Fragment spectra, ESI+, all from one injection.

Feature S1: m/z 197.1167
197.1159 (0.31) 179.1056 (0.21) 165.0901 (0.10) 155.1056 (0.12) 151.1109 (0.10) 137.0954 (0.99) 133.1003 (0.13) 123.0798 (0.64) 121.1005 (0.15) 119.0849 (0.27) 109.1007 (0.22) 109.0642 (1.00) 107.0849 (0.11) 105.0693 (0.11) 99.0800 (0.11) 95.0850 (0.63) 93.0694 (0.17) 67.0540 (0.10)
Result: Fragment formulas: 137.0954 C9H13O+, 123.0798 C8H11O+, 109.0642 C7H9O+, 95.0850 C7H11+. The ion is C11H17O3+. Observed at 7.0 min.

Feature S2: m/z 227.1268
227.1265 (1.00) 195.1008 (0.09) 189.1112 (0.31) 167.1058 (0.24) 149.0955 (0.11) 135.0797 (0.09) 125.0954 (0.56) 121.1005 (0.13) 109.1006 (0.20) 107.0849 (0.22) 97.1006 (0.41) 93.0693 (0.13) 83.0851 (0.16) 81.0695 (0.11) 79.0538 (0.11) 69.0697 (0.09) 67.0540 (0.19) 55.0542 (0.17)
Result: The ion is C12H19O4+. Observed at 7.0 min.

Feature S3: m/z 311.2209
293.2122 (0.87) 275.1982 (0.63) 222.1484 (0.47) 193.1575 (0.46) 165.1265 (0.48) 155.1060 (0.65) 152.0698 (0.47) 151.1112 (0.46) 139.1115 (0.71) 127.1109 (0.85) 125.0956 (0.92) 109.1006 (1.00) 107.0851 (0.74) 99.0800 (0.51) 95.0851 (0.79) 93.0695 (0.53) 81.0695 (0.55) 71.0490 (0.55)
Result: The ion is C18H31O4+. Observed at 7.0 min.

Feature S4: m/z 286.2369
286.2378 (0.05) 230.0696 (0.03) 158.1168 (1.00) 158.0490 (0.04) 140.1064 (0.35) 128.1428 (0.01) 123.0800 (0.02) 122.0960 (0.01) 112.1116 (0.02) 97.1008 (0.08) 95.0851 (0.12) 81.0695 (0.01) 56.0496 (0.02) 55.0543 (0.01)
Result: Ion C16H32NO3+, likely [M+H]+ of C16H31NO3; structure open. Observed at 7.1 min.

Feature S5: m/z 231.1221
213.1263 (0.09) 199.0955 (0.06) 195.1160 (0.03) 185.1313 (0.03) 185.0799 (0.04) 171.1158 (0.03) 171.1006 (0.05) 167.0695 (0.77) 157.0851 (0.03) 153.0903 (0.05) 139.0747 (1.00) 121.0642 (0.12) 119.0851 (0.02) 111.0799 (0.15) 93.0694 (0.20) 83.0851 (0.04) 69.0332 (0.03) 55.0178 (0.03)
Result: Assigned ions: 199.0955 C10H15O4+, 167.0695 C9H11O3+, 139.0747 C8H11O2+, 121.0642 C8H9O+, 111.0799 C7H11O+, 93.0694 C7H9+. Ion C11H19O5+, likely [M+H]+ of C11H18O5; structure open. Observed at 7.1 min.
Chance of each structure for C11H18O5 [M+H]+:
- dimethyl 4-oxononanedioate, COC(=O)CCCCC(=O)CCC(=O)OC, p=18%
- something else, p=82%

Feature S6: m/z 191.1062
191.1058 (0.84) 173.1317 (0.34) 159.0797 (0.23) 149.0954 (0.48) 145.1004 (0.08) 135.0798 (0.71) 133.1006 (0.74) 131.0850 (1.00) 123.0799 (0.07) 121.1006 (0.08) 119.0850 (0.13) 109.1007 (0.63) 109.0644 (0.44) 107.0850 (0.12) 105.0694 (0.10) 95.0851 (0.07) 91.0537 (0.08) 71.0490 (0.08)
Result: The ion is C12H15O2+. Observed at 7.1 min.

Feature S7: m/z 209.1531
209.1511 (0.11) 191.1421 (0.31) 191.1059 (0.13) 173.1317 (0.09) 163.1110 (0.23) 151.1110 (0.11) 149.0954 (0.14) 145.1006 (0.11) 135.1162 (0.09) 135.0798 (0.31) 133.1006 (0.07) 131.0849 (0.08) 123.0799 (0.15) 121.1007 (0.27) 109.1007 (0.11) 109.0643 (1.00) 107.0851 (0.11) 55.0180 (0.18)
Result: Assigned ions: 191.1421 C13H19O+, 135.0798 C9H11O+, 121.1007 C9H13+, 109.0643 C7H9O+. The ion is C13H21O2+. Observed at 7.1 min.

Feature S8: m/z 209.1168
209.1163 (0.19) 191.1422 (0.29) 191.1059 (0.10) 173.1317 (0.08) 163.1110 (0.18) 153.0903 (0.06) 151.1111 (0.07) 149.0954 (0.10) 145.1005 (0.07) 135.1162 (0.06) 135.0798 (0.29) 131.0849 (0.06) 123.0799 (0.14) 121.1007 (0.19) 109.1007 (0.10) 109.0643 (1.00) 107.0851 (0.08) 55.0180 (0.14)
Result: Assigned ions: 163.1110 C11H15O+, 135.0798 C9H11O+, 121.1007 C9H13+, 109.0643 C7H9O+. The ion is C12H17O3+. Observed at 7.2 min.

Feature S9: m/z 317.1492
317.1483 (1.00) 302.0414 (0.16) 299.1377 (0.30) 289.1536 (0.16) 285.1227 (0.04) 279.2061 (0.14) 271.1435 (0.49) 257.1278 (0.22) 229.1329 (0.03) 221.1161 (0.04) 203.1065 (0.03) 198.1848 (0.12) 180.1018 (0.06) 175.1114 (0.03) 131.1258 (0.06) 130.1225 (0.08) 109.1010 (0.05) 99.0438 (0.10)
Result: Ion C17H21N2O4+, likely [M+H]+ of C17H20N2O4; structure open. Observed at 7.2 min.

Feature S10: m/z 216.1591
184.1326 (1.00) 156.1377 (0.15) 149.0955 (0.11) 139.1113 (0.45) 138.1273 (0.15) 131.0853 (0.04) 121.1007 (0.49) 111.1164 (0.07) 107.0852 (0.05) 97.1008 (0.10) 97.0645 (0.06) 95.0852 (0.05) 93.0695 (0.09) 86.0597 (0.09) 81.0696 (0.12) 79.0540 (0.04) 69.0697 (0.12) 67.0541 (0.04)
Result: Assigned ions: 184.1326 C10H18NO2+, 121.1007 C9H13+. Ion C11H22NO3+, likely [M+H]+ of C11H21NO3; structure open. Class: Fatty Acyls. Observed at 7.2 min.

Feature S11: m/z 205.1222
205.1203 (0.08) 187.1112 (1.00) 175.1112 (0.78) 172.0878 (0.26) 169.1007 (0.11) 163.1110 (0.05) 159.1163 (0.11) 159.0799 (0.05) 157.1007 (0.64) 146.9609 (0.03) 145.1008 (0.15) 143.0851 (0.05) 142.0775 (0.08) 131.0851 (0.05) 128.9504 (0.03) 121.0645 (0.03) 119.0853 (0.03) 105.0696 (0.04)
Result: The ion is C13H17O2+. Observed at 7.2 min.

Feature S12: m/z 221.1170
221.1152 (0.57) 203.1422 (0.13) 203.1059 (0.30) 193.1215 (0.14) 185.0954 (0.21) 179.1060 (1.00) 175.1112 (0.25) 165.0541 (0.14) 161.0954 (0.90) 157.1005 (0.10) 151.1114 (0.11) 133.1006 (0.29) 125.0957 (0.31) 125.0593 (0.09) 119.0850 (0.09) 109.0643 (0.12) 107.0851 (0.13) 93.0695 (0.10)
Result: The ion is C13H17O3+. Observed at 7.3 min.

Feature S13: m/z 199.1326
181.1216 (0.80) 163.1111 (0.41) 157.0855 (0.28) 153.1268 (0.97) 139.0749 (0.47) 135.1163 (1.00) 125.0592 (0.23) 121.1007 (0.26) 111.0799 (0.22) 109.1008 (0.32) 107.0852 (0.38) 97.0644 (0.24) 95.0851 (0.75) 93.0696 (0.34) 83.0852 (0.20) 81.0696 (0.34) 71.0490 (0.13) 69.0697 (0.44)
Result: The ion is C11H19O3+. Observed at 7.4 min.

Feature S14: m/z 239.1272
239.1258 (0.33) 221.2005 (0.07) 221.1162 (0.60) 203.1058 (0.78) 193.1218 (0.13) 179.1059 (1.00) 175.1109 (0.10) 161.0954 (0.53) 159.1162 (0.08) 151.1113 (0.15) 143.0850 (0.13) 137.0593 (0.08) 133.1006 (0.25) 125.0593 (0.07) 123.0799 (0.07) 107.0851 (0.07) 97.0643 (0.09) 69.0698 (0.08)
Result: Main product ions: 221.1162 C13H17O3+, 203.1058 C13H15O2+, 179.1059 C11H15O2+, 161.0954 C11H13O+. Ion C13H19O4+, likely [M+H]+ of C13H18O4; structure open. Observed at 7.4 min.

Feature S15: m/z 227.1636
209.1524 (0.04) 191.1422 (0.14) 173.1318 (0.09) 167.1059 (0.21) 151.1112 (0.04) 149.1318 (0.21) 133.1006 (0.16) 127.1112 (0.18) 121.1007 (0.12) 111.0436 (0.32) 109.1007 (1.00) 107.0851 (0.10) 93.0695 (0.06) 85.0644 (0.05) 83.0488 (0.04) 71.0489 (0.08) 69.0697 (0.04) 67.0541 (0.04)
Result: Ion C13H23O3+, likely [M+H]+ of C13H22O3; structure open. Observed at 7.4 min.

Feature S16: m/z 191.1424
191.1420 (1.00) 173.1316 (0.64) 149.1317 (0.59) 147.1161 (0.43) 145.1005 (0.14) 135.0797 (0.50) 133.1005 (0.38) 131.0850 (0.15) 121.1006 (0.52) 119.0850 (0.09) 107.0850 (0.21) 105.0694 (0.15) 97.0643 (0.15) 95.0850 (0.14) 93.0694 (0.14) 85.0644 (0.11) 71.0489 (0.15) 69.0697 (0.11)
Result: The ion is C13H19O+. Observed at 7.4 min.

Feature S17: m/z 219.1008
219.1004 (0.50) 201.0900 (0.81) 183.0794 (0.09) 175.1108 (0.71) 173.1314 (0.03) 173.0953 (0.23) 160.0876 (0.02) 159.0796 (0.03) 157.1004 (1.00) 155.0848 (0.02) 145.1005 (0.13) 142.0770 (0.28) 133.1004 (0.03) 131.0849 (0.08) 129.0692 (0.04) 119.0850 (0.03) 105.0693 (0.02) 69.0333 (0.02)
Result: Ion C13H15O3+, likely [M+H]+ of C13H14O3; structure open. Observed at 7.4 min.

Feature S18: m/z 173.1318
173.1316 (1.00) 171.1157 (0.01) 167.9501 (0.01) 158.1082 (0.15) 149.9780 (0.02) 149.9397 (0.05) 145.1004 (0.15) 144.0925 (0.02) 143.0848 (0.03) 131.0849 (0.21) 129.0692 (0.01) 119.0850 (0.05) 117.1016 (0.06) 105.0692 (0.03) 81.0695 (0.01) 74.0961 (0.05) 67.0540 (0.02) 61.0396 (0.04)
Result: The ion is C13H17+. Observed at 7.4 min.

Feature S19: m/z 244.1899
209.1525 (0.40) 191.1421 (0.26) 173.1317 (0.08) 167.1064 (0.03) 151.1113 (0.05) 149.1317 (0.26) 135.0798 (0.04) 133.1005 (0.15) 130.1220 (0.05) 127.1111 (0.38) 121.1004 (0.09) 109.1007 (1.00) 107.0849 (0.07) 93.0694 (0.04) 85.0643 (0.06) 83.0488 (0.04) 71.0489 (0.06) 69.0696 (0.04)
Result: Ion C13H26NO3+, likely [M+NH4]+ of C13H22O3; structure open. Observed at 7.4 min.

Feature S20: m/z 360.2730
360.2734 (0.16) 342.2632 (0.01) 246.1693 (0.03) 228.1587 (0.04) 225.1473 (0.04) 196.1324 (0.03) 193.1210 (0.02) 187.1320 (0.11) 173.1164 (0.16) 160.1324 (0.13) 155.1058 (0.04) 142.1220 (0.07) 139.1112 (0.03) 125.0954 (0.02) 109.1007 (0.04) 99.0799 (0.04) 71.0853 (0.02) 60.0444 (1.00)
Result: Ion C19H38NO5+, likely [M+H]+ of C19H37NO5; structure open. Observed at 7.5 min.

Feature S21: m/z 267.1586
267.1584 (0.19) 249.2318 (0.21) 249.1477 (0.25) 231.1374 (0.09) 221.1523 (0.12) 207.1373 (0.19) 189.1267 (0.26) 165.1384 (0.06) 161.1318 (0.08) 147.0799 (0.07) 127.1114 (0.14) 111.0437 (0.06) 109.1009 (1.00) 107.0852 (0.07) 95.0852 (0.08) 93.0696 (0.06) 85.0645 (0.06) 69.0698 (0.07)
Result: The ion is C15H23O4+. Observed at 7.5 min.

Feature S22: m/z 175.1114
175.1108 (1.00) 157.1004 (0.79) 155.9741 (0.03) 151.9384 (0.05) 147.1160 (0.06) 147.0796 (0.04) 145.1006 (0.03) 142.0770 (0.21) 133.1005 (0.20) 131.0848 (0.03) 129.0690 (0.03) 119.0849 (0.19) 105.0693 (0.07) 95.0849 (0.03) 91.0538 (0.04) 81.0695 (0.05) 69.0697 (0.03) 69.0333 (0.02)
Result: The ion is C12H15O+. Observed at 7.5 min.

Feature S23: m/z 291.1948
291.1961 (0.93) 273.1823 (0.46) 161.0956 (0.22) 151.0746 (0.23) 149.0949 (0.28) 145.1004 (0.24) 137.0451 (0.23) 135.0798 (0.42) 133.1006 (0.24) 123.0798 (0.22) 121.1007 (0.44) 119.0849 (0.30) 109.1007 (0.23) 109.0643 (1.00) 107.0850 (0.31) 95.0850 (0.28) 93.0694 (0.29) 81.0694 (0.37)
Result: Peaks explained: 121.1007 C9H13+, 109.0643 C7H9O+. The ion is C18H27O3+. Observed at 7.5 min.

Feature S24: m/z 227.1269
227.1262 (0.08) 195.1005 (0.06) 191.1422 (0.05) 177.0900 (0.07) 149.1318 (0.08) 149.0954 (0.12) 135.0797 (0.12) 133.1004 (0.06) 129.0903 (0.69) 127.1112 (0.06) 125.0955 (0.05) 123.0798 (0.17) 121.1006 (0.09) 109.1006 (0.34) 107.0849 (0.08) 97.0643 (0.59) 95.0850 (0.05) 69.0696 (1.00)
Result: Assigned ions: 129.0903 C7H13O2+, 97.0643 C6H9O+, 69.0696 C5H9+. Ion C12H19O4+, likely [M+H]+ of C12H18O4; structure open. Observed at 7.6 min.

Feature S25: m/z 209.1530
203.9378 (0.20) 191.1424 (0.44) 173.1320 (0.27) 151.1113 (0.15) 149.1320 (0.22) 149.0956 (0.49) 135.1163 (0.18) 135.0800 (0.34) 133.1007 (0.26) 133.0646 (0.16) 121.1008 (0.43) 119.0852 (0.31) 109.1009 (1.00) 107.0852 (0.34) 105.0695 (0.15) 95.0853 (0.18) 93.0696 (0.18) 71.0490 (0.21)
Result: The ion is C13H21O2+. Observed at 7.6 min.

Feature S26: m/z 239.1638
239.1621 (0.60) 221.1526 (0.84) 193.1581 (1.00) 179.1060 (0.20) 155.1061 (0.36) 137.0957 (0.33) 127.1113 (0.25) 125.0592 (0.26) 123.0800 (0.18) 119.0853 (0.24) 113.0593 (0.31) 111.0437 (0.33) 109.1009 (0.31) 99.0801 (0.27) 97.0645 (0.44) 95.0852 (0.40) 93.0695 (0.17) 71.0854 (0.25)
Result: The ion is C14H23O3+. Observed at 7.6 min.

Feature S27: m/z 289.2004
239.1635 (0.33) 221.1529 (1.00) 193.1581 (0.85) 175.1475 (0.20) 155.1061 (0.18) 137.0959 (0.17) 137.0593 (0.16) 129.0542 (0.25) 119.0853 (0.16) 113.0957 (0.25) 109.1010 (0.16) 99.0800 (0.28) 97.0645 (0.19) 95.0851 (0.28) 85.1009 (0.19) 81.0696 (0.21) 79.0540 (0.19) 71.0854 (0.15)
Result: Ion C15H29O5+, likely [M+H]+ of C15H28O5; structure open. Observed at 7.6 min.

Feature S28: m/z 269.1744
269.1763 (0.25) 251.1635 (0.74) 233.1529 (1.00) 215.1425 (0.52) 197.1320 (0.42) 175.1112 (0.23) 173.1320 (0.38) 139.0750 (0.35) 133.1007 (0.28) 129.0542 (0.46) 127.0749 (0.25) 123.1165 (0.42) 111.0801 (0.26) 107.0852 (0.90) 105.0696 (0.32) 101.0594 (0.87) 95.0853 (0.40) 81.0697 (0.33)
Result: The ion is C15H25O4+. Observed at 7.6 min.

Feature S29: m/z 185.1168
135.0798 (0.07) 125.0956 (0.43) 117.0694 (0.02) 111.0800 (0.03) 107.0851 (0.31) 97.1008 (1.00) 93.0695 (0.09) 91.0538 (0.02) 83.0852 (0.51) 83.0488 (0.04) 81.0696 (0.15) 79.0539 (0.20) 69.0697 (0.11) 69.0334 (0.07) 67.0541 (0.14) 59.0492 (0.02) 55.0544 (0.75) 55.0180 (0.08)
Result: The ion is C10H17O3+. Observed at 7.7 min.

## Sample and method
Source given for the study: environmental samples
Preparation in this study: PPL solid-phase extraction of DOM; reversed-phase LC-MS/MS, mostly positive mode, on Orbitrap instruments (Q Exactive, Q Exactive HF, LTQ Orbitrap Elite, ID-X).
Material: algae extract
Method: laboratory 16
Extract: PPL solid-phase extraction
Dataset: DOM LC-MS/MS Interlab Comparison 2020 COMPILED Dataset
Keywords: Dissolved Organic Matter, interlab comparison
